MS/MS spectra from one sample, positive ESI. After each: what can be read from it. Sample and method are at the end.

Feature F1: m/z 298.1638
WEAK, <10%: 183.1011 | MEDIUM, 10-30%: 137.0957 [C9H13O+]; 155.1063 [C9H15O2+]; 298.1636 [C15H24NO5+ (precursor)] | STRONG, 30-70%: 109.1009 [C8H13+]; 116.0703 [C5H10NO2+]; 252.1588 [C14H22NO3+ loss of CH2O2] | VERY STRONG, >70%: 280.1534 [C15H22NO4+ loss of H2O]
Annotation: C15H24NO5+; most likely C15H23NO5 as [M+H]+. No structure assigned. Class: Carboxylic acids and derivatives. RT 2.5 min.
Structure candidates for C15H23NO5 [M+H]+, most likely first: 0.15 CC1(C(=O)N2CCCC2C(=O)O)CCC(C(=O)O)C1(C)C | 0.13 CC1(C(=O)O)CCC(C(=O)N2CCCC2C(=O)O)C1(C)C (in silico) | 0.72 none of these

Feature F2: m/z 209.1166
MEDIUM, 10-30%: 107.0489 [C7H7O+]; 209.1167 [C12H17O3+ (precursor)] | VERY STRONG, >70%: 135.0800 [C9H11O+ loss of C3H6O2]
Annotation: The ion is C12H17O3+. RT 2.9 min.

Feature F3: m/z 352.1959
WEAK, <10%: 83.0492 [C5H7O+]; 87.0439; 95.0853 [C7H11+]; 127.0751; 129.0906; 153.0545; 169.0855; 185.0809 [C9H13O4+]; 197.0800; 199.0959; 201.1125 [C10H17O4+]; 229.1416; 285.1321; 289.1634 [C14H25O6+ loss of CH5NO2]; 303.1414; 335.1696 [C15H27O8+ loss of NH3] | MEDIUM, 10-30%: 97.0646 [C6H9O+]; 113.0594 [C6H9O2+]; 151.0962 [C6H15O4+]; 185.1168 [C10H17O3+]; 229.1071; 275.1481 [C13H23O6+ loss of C2H7NO2] | STRONG, 30-70%: 167.1063 [C10H15O2+]; 273.1688 [C14H25O5+ loss of CH5NO3] | VERY STRONG, >70%: 89.0596 [C4H9O2+]; 133.0856 [C6H13O3+]; 157.0856 [C8H13O3+]; 317.1586 [C15H25O7+ loss of H2O + NH3]
Annotation: Tentative composition C15H30NO8+. RT 2.5 min.

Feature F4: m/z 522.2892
WEAK, <10%: 89.0596 [C4H9O2+]; 149.0957 [C10H13O+]; 219.1740; 327.1789 [C17H27O6+]; 399.2038 | MEDIUM, 10-30%: 133.0855 [C6H13O3+]; 135.0800 [C9H11O+]; 173.0957 [C12H13O+]; 177.0907 [C11H13O2+]; 209.1167 [C12H17O3+]; 239.1273 [C13H19O4+]; 267.1220 [C14H19O5+]; 355.1744 | VERY STRONG, >70%: 113.0594 [C6H9O2+]
Annotation: C24H44NO11+; most likely C24H40O11 as [M+NH4]+. No structure assigned. RT 3.4 min.

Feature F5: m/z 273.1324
WEAK, <10%: 97.0646 [C6H9O+]; 99.0438 [C5H7O2+]; 113.0594 [C6H9O2+]; 133.0856 [C6H13O3+]; 139.0750 [C8H11O2+]; 185.0804 [C9H13O4+ loss of C4H8O2]; 211.0961 [C11H15O4+ loss of C2H6O2]; 273.1324 [C13H21O6+ (precursor)] | MEDIUM, 10-30%: 89.0595 [C4H9O2+] | STRONG, 30-70%: 123.0437 [C7H7O2+] | VERY STRONG, >70%: 167.0699 [C9H11O3+]
Annotation: Tentative composition C13H21O6+. RT 2.3 min.

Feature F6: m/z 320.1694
WEAK, <10%: 85.0646 [C5H9O+]; 87.0437 [C4H7O2+]; 97.0647 [C6H9O+]; 101.0595 [C5H9O2+]; 111.0435; 111.0795 [C7H11O+]; 123.0802 [C8H11O+]; 125.0960 [C8H13O+]; 127.0757 [C7H11O2+]; 133.0856 [C6H13O3+]; 151.0955 [C6H15O4+]; 153.0909 [C9H13O2+]; 165.0305; 169.0847 [C9H13O3+]; 197.0800; 207.1110; 214.1138; 246.1848; 285.0283; 303.1433 [C14H23O7+ loss of NH3] | MEDIUM, 10-30%: 89.0595 [C4H9O2+]; 107.0700 [C4H11O3+]; 129.0544 [C6H9O3+]; 145.0856 [C7H13O3+]; 197.1170 [C11H17O3+]; 217.1065 [C10H17O5+] | VERY STRONG, >70%: 83.0491 [C5H7O+]; 113.0594 [C6H9O2+]
Annotation: C14H26NO7+; most likely C14H22O7 as [M+NH4]+. No structure assigned. RT 2.8 min.

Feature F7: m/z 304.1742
WEAK, <10%: 81.0699 [C6H9+]; 89.0596 [C4H9O2+]; 109.0646 [C7H9O+]; 127.0750 [C7H11O2+]; 153.0907 [C9H13O2+]; 243.1221 [C12H19O5+ loss of C2H7NO] | MEDIUM, 10-30%: 199.0960 [C10H15O4+] | STRONG, 30-70%: 113.0594 [C6H9O2+]; 181.0855 | VERY STRONG, >70%: 287.1479 [C14H23O6+ loss of NH3]
Annotation: Tentative composition C14H26NO6+. RT 3.3 min.

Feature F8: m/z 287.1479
WEAK, <10%: 109.0646 [C7H9O+]; 151.0962 [C6H15O4+]; 181.0854 [C10H13O3+]; 243.1221 [C12H19O5+ loss of C2H4O] | MEDIUM, 10-30%: 81.0699 [C6H9+]; 199.0960 [C10H15O4+ loss of C4H8O2] | STRONG, 30-70%: 89.0596 [C4H9O2+]; 113.0594 [C6H9O2+]; 133.0856 [C6H13O3+]; 153.0907 [C9H13O2+] | VERY STRONG, >70%: 287.1480 [C14H23O6+ (precursor)]
Annotation: Tentative composition C14H23O6+. Another ion of the same compound would help confirm this. RT 3.0 min.

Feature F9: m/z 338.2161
WEAK, <10%: 127.0750 [C7H11O2+]; 171.1012 [C9H15O3+]; 215.1281 | MEDIUM, 10-30%: 113.0595 [C6H9O2+]; 143.1064 [C8H15O2+] | STRONG, 30-70%: 89.0596 [C4H9O2+]; 151.0962 [C6H15O4+] | VERY STRONG, >70%: 133.0856 [C6H13O3+]; 303.1792 [C15H27O6+ loss of H2O + NH3]
Annotation: C15H32NO7+; most likely C15H28O7 as [M+NH4]+. No structure assigned. RT 2.8 min.

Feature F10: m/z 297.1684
WEAK, <10%: 83.0854 [C6H11+]; 85.0283 [C4H5O2+]; 87.0440 [C4H7O2+]; 92.0260; 95.0854 [C7H11+]; 101.0596 [C5H9O2+]; 107.0854 [C8H11+]; 109.0645 [C7H9O+]; 113.0594 [C6H9O2+]; 115.0387; 119.0489 [C8H7O+]; 121.1007 [C9H13+]; 123.0802 [C8H11O+]; 133.1008 [C10H13+]; 140.9071; 163.0750 [C10H11O2+]; 195.1380 [C12H19O2+]; 207.1377 [C13H19O2+ loss of C3H6O3]; 232.9274 | MEDIUM, 10-30%: 81.0698 [C6H9+]; 94.0230; 109.1010 [C8H13+]; 129.0543 [C6H9O3+] | STRONG, 30-70%: 151.1115 [C10H15O+]; 225.1481 [C13H21O3+ loss of C3H4O2] | VERY STRONG, >70%: 123.1165 [C9H15+]; 267.1583 [C15H23O4+ loss of CH2O]; 297.1683 [C16H25O5+ (precursor)]
Annotation: Tentative composition C16H25O5+. RT 3.2 min.

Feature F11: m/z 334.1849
WEAK, <10%: 133.0856 | MEDIUM, 10-30%: 99.0438 [C5H7O2+] | STRONG, 30-70%: 143.0699 [C7H11O3+] | VERY STRONG, >70%: 113.0594 [C6H9O2+]
Annotation: The ion is C15H28NO7+. Class: Carboxylic acids and derivatives. RT 3.2 min.

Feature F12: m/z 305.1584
WEAK, <10%: 99.0802 [C6H11O+]; 115.0388; 133.0856 [C6H13O3+]; 155.0701; 173.0804; 181.0853; 261.1327 [C12H21O6+ loss of C2H4O]; 305.1573 [C14H25O7+ (precursor)] | MEDIUM, 10-30%: 89.0596 [C4H9O2+] | STRONG, 30-70%: 127.0751 [C7H11O2+] | VERY STRONG, >70%: 199.0960 [C10H15O4+]
Annotation: C14H25O7+; most likely C14H24O7 as [M+H]+. No structure assigned. RT 2.2 min.

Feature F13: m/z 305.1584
WEAK, <10%: 81.0698 [C6H9+]; 87.0439 [C4H7O2+]; 151.0963 [C6H15O4+]; 155.0699 [C8H11O3+]; 287.1001 | MEDIUM, 10-30%: 89.0596 [C4H9O2+]; 109.0646 [C7H9O+]; 113.0594 [C6H9O2+]; 127.0751 [C7H11O2+]; 133.0856 [C6H13O3+]; 153.0906 [C9H13O2+]; 181.0856; 287.1478 [C14H23O6+ loss of H2O] | VERY STRONG, >70%: 199.0961 [C10H15O4+]
Annotation: Tentative composition C14H25O7+. RT 2.5 min.

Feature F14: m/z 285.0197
WEAK, <10%: 92.0492 [C6H6N+ from *c1ccc(N)cc1]; 130.0163 [C4H5ClN3+ from *Nc1ccc(Cl)nn1] | MEDIUM, 10-30%: 285.0196 [C10H10ClN4O2S+ (precursor)] | STRONG, 30-70%: 108.0441 [C6H6NO+] | VERY STRONG, >70%: 156.0109 [C6H6NO2S+ from *S(=O)(=O)c1ccc(N)cc1]
Annotation: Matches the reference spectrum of Sulfachloropyridazine. Formula C10H9ClN4O2S, ion [M+H]+, structure Nc1ccc(S(=O)(=O)Nc2ccc(Cl)nn2)cc1. (Benzenoids > Benzene and substituted derivatives). RT 2.2 min.

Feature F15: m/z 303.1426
WEAK, <10%: 125.0594 [C7H9O2+]; 169.0856; 303.1425 [C14H23O7+ (precursor)] | MEDIUM, 10-30%: 87.0439 [C4H7O2+]; 111.0438 [C6H7O2+]; 197.0803 [C10H13O4+] | VERY STRONG, >70%: 89.0595 [C4H9O2+]; 133.0856 [C6H13O3+]
Annotation: Tentative composition C14H23O7+. RT 2.3 min.

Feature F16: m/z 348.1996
WEAK, <10%: 85.0285 [C4H5O2+]; 89.0597 [C4H9O2+]; 109.1010 [C8H13+]; 111.0439 [C6H7O2+]; 113.0232 [C5H5O3+]; 113.0595 [C6H9O2+]; 121.1008; 123.0800; 144.1016; 155.0699 [C8H11O3+]; 155.1061 [C9H15O2+]; 159.1164 [C12H15+]; 161.1320; 177.1273; 181.1218 [C11H17O2+]; 195.1373 [C12H19O2+]; 241.1430 [C13H21O4+]; 242.1098; 251.1273 [C14H19O4+ loss of C2H11NO3]; 277.1429 [C16H21O4+ loss of H9NO3]; 302.1664 | MEDIUM, 10-30%: 157.0493 [C7H9O4+]; 187.1114 [C13H15O+]; 205.1219 [C13H17O2+]; 223.1324 [C13H19O3+]; 233.1169 [C14H17O3+] | STRONG, 30-70%: 313.1633 [C16H25O6+ loss of H2O + NH3] | VERY STRONG, >70%: 295.1529 [C16H23O5+ loss of 2 H2O + NH3]
Annotation: C16H30NO7+; most likely C16H26O7 as [M+NH4]+. No structure assigned. RT 2.3 min.

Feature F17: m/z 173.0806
WEAK, <10%: 95.0602; 95.0855; 99.0804; 127.0752 [C7H11O2+ loss of CH2O2]; 141.0545 [C7H9O3+ loss of CH4O]; 149.9404; 150.0141; 173.0799 [C8H13O4+ (precursor)] | VERY STRONG, >70%: 87.0440 [C4H7O2+ loss of C4H6O2]; 113.0595 [C6H9O2+ loss of C2H4O2]
Annotation: The ion is C8H13O4+. RT 1.9 min.

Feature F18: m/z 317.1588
WEAK, <10%: 87.0439; 95.0853 [C7H11+]; 111.0802; 121.0645; 139.0751 [C8H11O2+]; 167.0700 [C9H11O3+]; 183.1014; 211.0960 [C11H15O4+]; 289.1635 | MEDIUM, 10-30%: 113.0594 [C6H9O2+]; 185.1169 [C10H17O3+]; 273.1687 [C14H25O5+ loss of CO2]; 317.1588 [C15H25O7+ (precursor)] | STRONG, 30-70%: 167.1063 [C10H15O2+] | VERY STRONG, >70%: 89.0596 [C4H9O2+]; 133.0856 [C6H13O3+]
Annotation: Tentative composition C15H25O7+. RT 2.5 min.

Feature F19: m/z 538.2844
WEAK, <10%: 111.0438 [C6H7O2+] | MEDIUM, 10-30%: 89.0596 [C4H9O2+]; 197.0804 [C10H13O4+]; 303.1428 [C14H23O7+] | STRONG, 30-70%: 133.0856 [C6H13O3+] | VERY STRONG, >70%: 113.0595 [C6H9O2+]
Annotation: C24H44NO12+; most likely C24H40O12 as [M+NH4]+. No structure assigned. RT 3.4 min.

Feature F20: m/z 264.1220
WEAK, <10%: 94.0648 [C6H8N+]; 148.0388 [C8H6NO2+]; 150.0545 [C8H8NO2+]; 264.1221 [C14H18NO4+ (precursor)] | MEDIUM, 10-30%: 166.0494 [C8H8NO3+ loss of C6H10O] | STRONG, 30-70%: 122.0596 [C7H8NO+]; 178.0857 [C10H12NO2+ loss of C4H6O2] | VERY STRONG, >70%: 194.0805 [C10H12NO3+ loss of C4H6O]
Annotation: The ion is C14H18NO4+. RT 3.2 min.

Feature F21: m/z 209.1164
WEAK, <10%: 119.0489 [C8H7O+ loss of C4H10O2] | MEDIUM, 10-30%: 107.0489 [C7H7O+]; 209.1168 [C12H17O3+ (precursor)] | VERY STRONG, >70%: 135.0801 [C9H11O+ loss of C3H6O2]
Annotation: The ion is C12H17O3+. RT 3.1 min.

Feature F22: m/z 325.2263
MEDIUM, 10-30%: 84.0807 [C5H10N+] | STRONG, 30-70%: 91.0540 [C7H7+ benzyl/tropylium]; 233.1643 [C14H21N2O+ loss of C7H8]; 325.2264 [C21H29N2O+ (precursor)] | VERY STRONG, >70%: 86.0963 [C5H12N+]
Annotation: Putatively Denatonium (C21H29N2O, [M]+): CC[N+](CC)(CC(=O)Nc1c(C)cccc1C)Cc1ccccc1. Belongs to Organic acids and derivatives / Carboxylic acids and derivatives. RT 3.1 min.

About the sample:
Organism or sample type: Homo sapiens
Instrument: Q Exactive
Extract: methanol-water (1:1)
Method: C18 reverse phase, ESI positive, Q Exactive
Clinical group: no disease reported
Material: tooth powder
Title: phase2 1000 teeth
Tags: Teeth, Stains
MassIVE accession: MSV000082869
